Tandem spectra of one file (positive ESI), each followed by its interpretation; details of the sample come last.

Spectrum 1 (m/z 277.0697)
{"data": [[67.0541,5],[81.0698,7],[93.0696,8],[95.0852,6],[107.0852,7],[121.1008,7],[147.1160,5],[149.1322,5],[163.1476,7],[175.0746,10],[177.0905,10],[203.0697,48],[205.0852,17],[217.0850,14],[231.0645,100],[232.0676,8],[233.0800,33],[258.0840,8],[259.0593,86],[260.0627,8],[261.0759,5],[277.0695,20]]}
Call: Likely formula C14H12O6 ([M+H]+, ion C14H13O6+). Observed at 1.4 min.
Fragment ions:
- m/z 67.0541 C5H7+
- m/z 81.0698 C6H9+
- m/z 93.0696 C7H9+
- m/z 175.0746 C11H11O2+
- m/z 177.0905 C11H13O2+ loss of C3O4
- m/z 203.0697 C12H11O3+ loss of C2H2O3
- m/z 205.0852 C12H13O3+ loss of C2O3
- m/z 231.0645 C13H11O4+ loss of CH2O2
- m/z 233.0800 C13H13O4+ loss of CO2
- m/z 259.0593 C14H11O5+ loss of H2O
- m/z 277.0695 precursor

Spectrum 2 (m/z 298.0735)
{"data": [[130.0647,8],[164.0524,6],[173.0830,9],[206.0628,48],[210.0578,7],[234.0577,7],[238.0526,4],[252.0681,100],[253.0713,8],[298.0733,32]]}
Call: Likely formula C13H15NO5S ([M+H]+, ion C13H16NO5S+). Observed at 1.4 min.
Fragment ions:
- m/z 130.0647 C9H8N+
- m/z 164.0524 C9H10NS+
- m/z 206.0628 C11H12NOS+ loss of C2H4O4
- m/z 210.0578 C10H12NO2S+ loss of C3H4O3
- m/z 234.0577 C12H12NO2S+ loss of CH2O2 + H2O
- m/z 238.0526 C11H12NO3S+ loss of C2H4O2
- m/z 252.0681 C12H14NO3S+ loss of CH2O2
- m/z 298.0733 precursor

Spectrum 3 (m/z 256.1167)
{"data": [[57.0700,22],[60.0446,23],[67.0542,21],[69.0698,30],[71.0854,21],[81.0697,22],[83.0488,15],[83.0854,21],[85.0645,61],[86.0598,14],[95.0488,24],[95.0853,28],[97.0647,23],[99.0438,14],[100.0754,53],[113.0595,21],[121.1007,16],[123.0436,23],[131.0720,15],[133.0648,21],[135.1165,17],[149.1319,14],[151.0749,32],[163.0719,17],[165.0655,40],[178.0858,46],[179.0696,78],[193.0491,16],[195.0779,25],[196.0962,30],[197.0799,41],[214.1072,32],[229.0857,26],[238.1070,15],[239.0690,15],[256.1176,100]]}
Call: Tentative composition C12H18NO5+. Observed at 1.4 min.
Fragment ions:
- m/z 57.0700 C4H9+
- m/z 60.0446 C2H6NO+
- m/z 67.0542 C5H7+
- m/z 69.0698 C5H9+
- m/z 71.0854 C5H11+
- m/z 81.0697 C6H9+
- m/z 83.0488 C5H7O+
- m/z 83.0854 C6H11+
- m/z 85.0645 C5H9O+
- m/z 86.0598 C4H8NO+
- m/z 95.0488 C6H7O+
- m/z 95.0853 C7H11+
- m/z 97.0647 C6H9O+
- m/z 99.0438 C5H7O2+
- m/z 100.0754 C5H10NO+
- m/z 113.0595 C6H9O2+
- m/z 121.1007 C9H13+
- m/z 123.0436 C7H7O2+
- m/z 131.0720 C9H9N+•
- m/z 133.0648 C9H9O+
- m/z 135.1165 C10H15+
- m/z 149.1319 C11H17+
- m/z 151.0749 C9H11O2+
- m/z 178.0858 C10H12NO2+ loss of C2H6O3
- m/z 179.0696 C10H11O3+ loss of C2H7NO2
- m/z 193.0491 C10H9O4+ loss of C2H9NO
- m/z 196.0962 C10H14NO3+ loss of C2H4O2
- m/z 197.0799 C10H13O4+ loss of C2H5NO
- m/z 214.1072 C10H16NO4+ loss of C2H2O
- m/z 238.1070 C12H16NO4+ loss of H2O
- m/z 256.1176 precursor

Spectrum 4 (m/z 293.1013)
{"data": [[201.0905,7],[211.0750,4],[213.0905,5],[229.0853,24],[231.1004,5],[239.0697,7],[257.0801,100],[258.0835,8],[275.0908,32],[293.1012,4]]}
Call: Altenuene, C15H16O6, [M+H]+, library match (level 2). SMILES COc1cc(O)c2c(c1)C1=CC(O)C(O)CC1(C)OC2=O. (Benzopyrans). Observed at 1.5 min.
Fragment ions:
- m/z 201.0905 C13H13O2+ loss of C2H4O4
- m/z 211.0750 C14H11O2+ loss of CH6O4
- m/z 213.0905 C14H13O2+ loss of CH4O4
- m/z 229.0853 C14H13O3+ loss of CH2O2 + H2O
- m/z 231.1004 C14H15O3+ loss of CH2O3
- m/z 239.0697 C15H11O3+ loss of 3 H2O
- m/z 257.0801 C15H13O4+ loss of 2 H2O
- m/z 275.0908 C15H15O5+ loss of H2O
- m/z 293.1012 precursor

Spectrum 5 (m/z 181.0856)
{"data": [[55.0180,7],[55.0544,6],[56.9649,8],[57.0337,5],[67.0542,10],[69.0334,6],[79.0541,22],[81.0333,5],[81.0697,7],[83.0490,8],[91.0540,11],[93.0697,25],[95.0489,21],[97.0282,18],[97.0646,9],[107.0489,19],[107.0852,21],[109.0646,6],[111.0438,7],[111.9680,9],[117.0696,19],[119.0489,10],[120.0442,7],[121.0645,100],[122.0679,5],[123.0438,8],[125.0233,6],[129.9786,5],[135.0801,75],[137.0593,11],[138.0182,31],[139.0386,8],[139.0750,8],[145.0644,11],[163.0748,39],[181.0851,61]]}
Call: Composition C10H13O3+; not identified further. Observed at 1.5 min.
Fragment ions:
- m/z 55.0180 C3H3O+
- m/z 55.0544 C4H7+
- m/z 57.0337 C3H5O+
- m/z 67.0542 C5H7+
- m/z 69.0334 C4H5O+
- m/z 79.0541 C6H7+
- m/z 81.0333 C5H5O+
- m/z 81.0697 C6H9+
- m/z 83.0490 C5H7O+ loss of C5H6O2
- m/z 91.0540 C7H7+ loss of C3H6O3
- m/z 93.0697 C7H9+ loss of C3H4O3
- m/z 95.0489 C6H7O+ loss of C4H6O2
- m/z 97.0282 C5H5O2+ loss of C5H8O
- m/z 97.0646 C6H9O+ loss of C4H4O2
- m/z 107.0489 C7H7O+ loss of C3H6O2
- m/z 107.0852 C8H11+ loss of C2H2O3
- m/z 109.0646 C7H9O+ loss of C3H4O2
- m/z 111.0438 C6H7O2+ loss of C4H6O
- m/z 117.0696 C9H9+ loss of CH2O2 + H2O
- m/z 119.0489 C8H7O+ loss of C2H6O2
- m/z 121.0645 C8H9O+ loss of C2H4O2
- m/z 123.0438 C7H7O2+ loss of C3H6O
- m/z 125.0233 C6H5O3+ loss of C4H8
- m/z 135.0801 C9H11O+ loss of CH2O2
- m/z 137.0593 C8H9O2+ loss of C2H4O
- m/z 139.0386 C7H7O3+ loss of C3H6
- m/z 139.0750 C8H11O2+ loss of C2H2O
- m/z 145.0644 C10H9O+ loss of 2 H2O
- m/z 163.0748 C10H11O2+ loss of H2O
- m/z 181.0851 precursor

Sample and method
Organism: Alternaria
Instrument: Q Exactive
Sample: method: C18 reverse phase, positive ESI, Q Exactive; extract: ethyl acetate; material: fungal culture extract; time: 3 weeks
Study: Chemical and Genetic Fungal Diversity
